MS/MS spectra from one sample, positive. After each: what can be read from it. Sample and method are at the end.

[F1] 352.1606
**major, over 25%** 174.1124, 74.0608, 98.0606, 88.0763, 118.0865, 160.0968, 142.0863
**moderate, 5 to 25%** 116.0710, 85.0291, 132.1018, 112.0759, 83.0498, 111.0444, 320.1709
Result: Best ion formula, uncertain: C14H26NO9+. RT = 1.7 min.
Fragment ions: 174.1124 C8H16NO3+ | 160.0968 C7H14NO3+ | 142.0863 C7H12NO2+ | 132.1018 C6H14NO2+ | 118.0865 C5H12NO2+ | 116.0710 C5H10NO2+ | 112.0759 C6H10NO+ | 111.0444 C6H7O2+ | 98.0606 C5H8NO+ | 88.0763 C4H10NO+ | 85.0291 C4H5O2+ | 83.0498 C5H7O+ | 74.0608 C3H8NO+

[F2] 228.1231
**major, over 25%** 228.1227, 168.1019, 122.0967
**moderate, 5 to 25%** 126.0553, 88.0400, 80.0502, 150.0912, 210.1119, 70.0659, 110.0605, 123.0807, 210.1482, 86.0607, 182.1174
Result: Composition C11H18NO4+; not identified further. Likely class: Carboxylic acids and derivatives. RT = 1.8 min.
Fragment ions: 228.1227 C11H18NO4+ (precursor) | 182.1174 C10H16NO2+ (CH2O2 lost) | 168.1019 C9H14NO2+ (C2H4O2 lost) | 150.0912 C9H12NO+ (C2H6O3 lost) | 126.0553 C6H8NO2+ | 122.0967 C8H12N+ | 110.0605 C6H8NO+ | 88.0400 C3H6NO2+ | 86.0607 C4H8NO+ | 80.0502 C5H6N+ | 70.0659 C4H8N+

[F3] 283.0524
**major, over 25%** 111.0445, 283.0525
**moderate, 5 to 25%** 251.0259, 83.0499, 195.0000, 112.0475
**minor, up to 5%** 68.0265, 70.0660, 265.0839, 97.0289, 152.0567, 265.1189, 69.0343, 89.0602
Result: Precursor ion composition C17H12ClO2+; no structure assigned. RT = 1.8 min.
Fragment ions: 283.0525 C17H12ClO2+ (precursor) | 251.0259 C16H8ClO+ (CH4O lost) | 111.0445 C6H7O2+ | 83.0499 C5H7O+

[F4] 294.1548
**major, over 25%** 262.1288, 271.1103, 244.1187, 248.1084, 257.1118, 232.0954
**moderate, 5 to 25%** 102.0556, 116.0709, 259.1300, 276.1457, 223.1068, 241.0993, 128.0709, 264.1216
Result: Ion C12H24NO7+, likely [M+H]+ of C12H23NO7; structure open. RT = 1.8 min.
Fragment ions: 276.1457 C12H22NO6+ (H2O lost) | 262.1288 C11H20NO6+ (CH4O lost) | 244.1187 C11H18NO5+ (CH6O2 lost) | 128.0709 C6H10NO2+ | 116.0709 C5H10NO2+ | 102.0556 C4H8NO2+

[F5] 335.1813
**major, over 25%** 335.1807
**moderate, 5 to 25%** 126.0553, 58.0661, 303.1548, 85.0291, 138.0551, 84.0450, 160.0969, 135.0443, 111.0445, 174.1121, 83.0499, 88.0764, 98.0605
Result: Composition C14H27N2O7+; not identified further. Another ion of the same compound would help confirm this. RT = 1.8 min.
Fragment ions: 335.1807 C14H27N2O7+ (precursor) | 174.1121 C8H16NO3+ | 160.0969 C7H14NO3+ | 138.0551 C7H8NO2+ | 135.0443 C8H7O2+ | 126.0553 C6H8NO2+ | 111.0445 C6H7O2+ | 98.0605 C5H8NO+ | 88.0764 C4H10NO+ | 85.0291 C4H5O2+ | 84.0450 C4H6NO+ | 83.0499 C5H7O+ | 58.0661 C3H8N+

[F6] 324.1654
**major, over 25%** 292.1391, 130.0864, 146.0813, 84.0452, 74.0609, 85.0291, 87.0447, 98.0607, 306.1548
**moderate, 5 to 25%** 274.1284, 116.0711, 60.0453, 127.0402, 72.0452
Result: Composition C13H26NO8+; not identified further. RT = 1.8 min.
Fragment ions: 306.1548 C13H24NO7+ (H2O lost) | 292.1391 C12H22NO7+ (CH4O lost) | 274.1284 C12H20NO6+ (CH6O2 lost) | 146.0813 C6H12NO3+ | 130.0864 C6H12NO2+ | 127.0402 C6H7O3+ | 116.0711 C5H10NO2+ | 98.0607 C5H8NO+ | 87.0447 C4H7O2+ | 85.0291 C4H5O2+ | 84.0452 C4H6NO+ | 74.0609 C3H8NO+ | 72.0452 C3H6NO+ | 60.0453 C2H6NO+

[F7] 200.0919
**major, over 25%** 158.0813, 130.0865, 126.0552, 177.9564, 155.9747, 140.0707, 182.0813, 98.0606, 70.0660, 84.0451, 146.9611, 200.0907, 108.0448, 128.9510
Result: Composition C9H14NO4+; not identified further. RT = 1.8 min.
Fragment ions: 200.0907 C9H14NO4+ (precursor) | 182.0813 C9H12NO3+ (H2O lost) | 158.0813 C7H12NO3+ (C2H2O lost) | 140.0707 C7H10NO2+ (C2H4O2 lost) | 130.0865 C6H12NO2+ (C3H2O2 lost) | 126.0552 C6H8NO2+ (C3H6O2 lost) | 108.0448 C6H6NO+ (C3H8O3 lost) | 98.0606 C5H8NO+ | 84.0451 C4H6NO+ | 70.0660 C4H8N+

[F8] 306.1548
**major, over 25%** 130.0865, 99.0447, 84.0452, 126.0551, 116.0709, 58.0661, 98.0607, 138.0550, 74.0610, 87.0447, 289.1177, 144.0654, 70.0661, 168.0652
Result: Composition C13H24NO7+; not identified further. RT = 1.9 min.
Fragment ions: 168.0652 C8H10NO3+ | 144.0654 C6H10NO3+ | 138.0550 C7H8NO2+ | 130.0865 C6H12NO2+ | 126.0551 C6H8NO2+ | 116.0709 C5H10NO2+ | 99.0447 C5H7O2+ | 98.0607 C5H8NO+ | 87.0447 C4H7O2+ | 84.0452 C4H6NO+ | 74.0610 C3H8NO+ | 70.0661 C4H8N+ | 58.0661 C3H8N+

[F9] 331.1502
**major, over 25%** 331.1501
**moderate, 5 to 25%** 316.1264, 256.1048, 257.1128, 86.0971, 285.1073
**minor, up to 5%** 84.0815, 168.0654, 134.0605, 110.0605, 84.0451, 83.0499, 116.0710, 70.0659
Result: Ion C14H23N2O7+, likely [M+H]+ of C14H22N2O7; structure open. RT = 2.0 min.
Fragment ions: 331.1501 C14H23N2O7+ (precursor) | 316.1264 C13H20N2O7+• | 168.0654 C8H10NO3+ | 134.0605 C8H8NO+ | 116.0710 C5H10NO2+ | 110.0605 C6H8NO+ | 86.0971 C5H12N+ | 84.0815 C5H10N+ | 84.0451 C4H6NO+ | 83.0499 C5H7O+ | 70.0659 C4H8N+

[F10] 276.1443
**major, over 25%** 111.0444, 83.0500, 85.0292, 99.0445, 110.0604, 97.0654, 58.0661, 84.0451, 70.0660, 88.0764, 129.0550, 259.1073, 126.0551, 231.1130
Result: Composition C12H22NO6+; not identified further. RT = 2.0 min.
Fragment ions: 129.0550 C6H9O3+ | 126.0551 C6H8NO2+ | 111.0444 C6H7O2+ | 110.0604 C6H8NO+ | 99.0445 C5H7O2+ | 97.0654 C6H9O+ | 88.0764 C4H10NO+ | 85.0292 C4H5O2+ | 84.0451 C4H6NO+ | 83.0500 C5H7O+ | 70.0660 C4H8N+ | 58.0661 C3H8N+

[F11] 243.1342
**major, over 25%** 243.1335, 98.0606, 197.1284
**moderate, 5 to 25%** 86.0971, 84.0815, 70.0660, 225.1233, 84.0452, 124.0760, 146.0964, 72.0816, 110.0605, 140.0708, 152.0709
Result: Composition C11H19N2O4+; not identified further. RT = 2.1 min.
Fragment ions: 243.1335 C11H19N2O4+ (precursor) | 225.1233 C11H17N2O3+ (H2O lost) | 197.1284 C10H17N2O2+ (CH2O2 lost) | 152.0709 C8H10NO2+ (C3H9NO2 lost) | 146.0964 C10H12N+ (CH7NO4 lost) | 140.0708 C7H10NO2+ | 124.0760 C7H10NO+ | 110.0605 C6H8NO+ | 98.0606 C5H8NO+ | 86.0971 C5H12N+ | 84.0815 C5H10N+ | 84.0452 C4H6NO+ | 72.0816 C4H10N+ | 70.0660 C4H8N+

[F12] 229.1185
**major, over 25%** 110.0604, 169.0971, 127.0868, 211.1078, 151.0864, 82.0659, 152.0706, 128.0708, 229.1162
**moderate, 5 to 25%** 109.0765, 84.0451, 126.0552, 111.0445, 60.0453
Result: Composition C10H17N2O4+; not identified further. RT = 2.1 min.
Fragment ions: 211.1078 C10H15N2O3+ (H2O lost) | 169.0971 C8H13N2O2+ (C2H4O2 lost) | 152.0706 C8H10NO2+ (C2H7NO2 lost) | 151.0864 C8H11N2O+ (C2H6O3 lost) | 128.0708 C6H10NO2+ | 127.0868 C6H11N2O+ | 126.0552 C6H8NO2+ | 111.0445 C6H7O2+ | 110.0604 C6H8NO+ | 109.0765 C6H9N2+ | 84.0451 C4H6NO+ | 82.0659 C5H8N+ | 60.0453 C2H6NO+
Chance of each structure for C10H18N2O5 [M+H-H2O]+: CC(=O)NC1C(O)OC(C)C(O)C1NC(C)=O, p=0.05 | 2,4-diacetamido-2,4,6-trideoxy-altrose, CC(=O)NC1C(C)OC(O)C(NC(C)=O)C1O, p=0.05 | not listed, p=0.90

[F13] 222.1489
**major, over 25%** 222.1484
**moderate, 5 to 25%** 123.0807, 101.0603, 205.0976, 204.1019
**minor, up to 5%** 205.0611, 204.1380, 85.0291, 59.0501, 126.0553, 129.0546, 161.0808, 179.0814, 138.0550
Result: Composition C13H20NO2+; not identified further. RT = 2.1 min.
Fragment ions: 222.1484 C13H20NO2+ (precursor) | 138.0550 C7H8NO2+ (C6H12 lost) | 126.0553 C6H8NO2+ (C7H12 lost) | 101.0603 C5H9O2+ | 85.0291 C4H5O2+ | 59.0501 C3H7O+

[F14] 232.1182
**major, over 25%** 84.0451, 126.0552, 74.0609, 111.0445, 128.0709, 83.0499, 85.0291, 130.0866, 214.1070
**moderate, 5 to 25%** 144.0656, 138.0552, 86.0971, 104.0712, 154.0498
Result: Composition C10H18NO5+; not identified further. RT = 2.2 min.
Fragment ions: 154.0498 C7H8NO3+ (C3H10O2 lost) | 144.0656 C6H10NO3+ (C4H8O2 lost) | 138.0552 C7H8NO2+ (C3H10O3 lost) | 130.0866 C6H12NO2+ | 128.0709 C6H10NO2+ | 126.0552 C6H8NO2+ | 111.0445 C6H7O2+ | 104.0712 C4H10NO2+ | 86.0971 C5H12N+ | 85.0291 C4H5O2+ | 84.0451 C4H6NO+ | 83.0499 C5H7O+ | 74.0609 C3H8NO+

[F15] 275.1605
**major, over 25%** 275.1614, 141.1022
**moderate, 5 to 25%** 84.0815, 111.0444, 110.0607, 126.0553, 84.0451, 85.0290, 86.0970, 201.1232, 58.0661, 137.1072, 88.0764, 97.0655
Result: Composition C12H23N2O5+; not identified further. RT = 2.2 min.
Fragment ions: 275.1614 C12H23N2O5+ (precursor) | 201.1232 C9H17N2O3+ (C3H6O2 lost) | 141.1022 C7H13N2O+ | 137.1072 C8H13N2+ | 126.0553 C6H8NO2+ | 111.0444 C6H7O2+ | 110.0607 C6H8NO+ | 97.0655 C6H9O+ | 88.0764 C4H10NO+ | 86.0970 C5H12N+ | 85.0290 C4H5O2+ | 84.0815 C5H10N+ | 84.0451 C4H6NO+ | 58.0661 C3H8N+

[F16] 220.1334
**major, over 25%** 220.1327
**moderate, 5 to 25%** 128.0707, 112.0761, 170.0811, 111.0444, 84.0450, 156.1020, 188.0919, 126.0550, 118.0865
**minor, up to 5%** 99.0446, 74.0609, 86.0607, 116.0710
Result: Ion C13H18NO2+, likely [M+H]+ of C13H17NO2; structure open. RT = 2.3 min.
Fragment ions: 220.1327 C13H18NO2+ (precursor) | 156.1020 C8H14NO2+ (C5H4 lost) | 128.0707 C6H10NO2+ (C7H8 lost) | 126.0550 C6H8NO2+ (C7H10 lost) | 118.0865 C5H12NO2+ | 116.0710 C5H10NO2+ | 112.0761 C6H10NO+ | 111.0444 C6H7O2+ | 99.0446 C5H7O2+ | 86.0607 C4H8NO+ | 84.0450 C4H6NO+ | 74.0609 C3H8NO+

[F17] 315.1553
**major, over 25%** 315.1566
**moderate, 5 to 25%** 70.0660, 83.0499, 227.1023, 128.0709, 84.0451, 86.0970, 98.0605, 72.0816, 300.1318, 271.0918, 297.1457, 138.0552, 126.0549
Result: Composition C14H23N2O6+; not identified further. RT = 2.3 min.
Fragment ions: 315.1566 C14H23N2O6+ (precursor) | 300.1318 C13H20N2O6+• | 297.1457 C14H21N2O5+ (H2O lost) | 138.0552 C7H8NO2+ | 128.0709 C6H10NO2+ | 126.0549 C6H8NO2+ | 98.0605 C5H8NO+ | 86.0970 C5H12N+ | 84.0451 C4H6NO+ | 83.0499 C5H7O+ | 72.0816 C4H10N+ | 70.0660 C4H8N+

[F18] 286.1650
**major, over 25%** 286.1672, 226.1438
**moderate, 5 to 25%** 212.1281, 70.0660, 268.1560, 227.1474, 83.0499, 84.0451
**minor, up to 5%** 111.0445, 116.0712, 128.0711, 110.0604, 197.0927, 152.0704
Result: Composition C14H24NO5+; not identified further. RT = 2.3 min.
Fragment ions: 286.1672 C14H24NO5+ (precursor) | 268.1560 C14H22NO4+ (H2O lost) | 226.1438 C12H20NO3+ (C2H4O2 lost) | 212.1281 C11H18NO3+ (C3H6O2 lost) | 152.0704 C8H10NO2+ | 128.0711 C6H10NO2+ | 116.0712 C5H10NO2+ | 111.0445 C6H7O2+ | 110.0604 C6H8NO+ | 84.0451 C4H6NO+ | 83.0499 C5H7O+ | 70.0660 C4H8N+

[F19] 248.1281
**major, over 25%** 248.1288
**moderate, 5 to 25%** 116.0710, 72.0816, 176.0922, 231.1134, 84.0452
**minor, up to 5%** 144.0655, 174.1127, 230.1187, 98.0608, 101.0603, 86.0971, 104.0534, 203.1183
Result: Composition C14H18NO3+; not identified further. RT = 2.4 min.
Fragment ions: 248.1288 C14H18NO3+ (precursor) | 230.1187 C14H16NO2+ (H2O lost) | 144.0655 C6H10NO3+ | 116.0710 C5H10NO2+ | 101.0603 C5H9O2+ | 98.0608 C5H8NO+ | 86.0971 C5H12N+ | 84.0452 C4H6NO+ | 72.0816 C4H10N+

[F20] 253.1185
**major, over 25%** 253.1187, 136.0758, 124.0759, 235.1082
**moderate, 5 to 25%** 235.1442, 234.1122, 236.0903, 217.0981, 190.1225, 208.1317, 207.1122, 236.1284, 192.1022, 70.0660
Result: Composition C12H17N2O4+; not identified further. RT = 2.4 min.
Fragment ions: 253.1187 C12H17N2O4+ (precursor) | 235.1082 C12H15N2O3+ (H2O lost) | 217.0981 C12H13N2O2+ (2 H2O lost) | 192.1022 C11H14NO2+ (CH3NO2 lost) | 136.0758 C8H10NO+ | 124.0759 C7H10NO+ | 70.0660 C4H8N+

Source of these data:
Listed for the study as a whole: Synechococcus, environmental samples
Instrument: Q Exactive
Material: marine DOM
Method: Neg mode, MS1
Data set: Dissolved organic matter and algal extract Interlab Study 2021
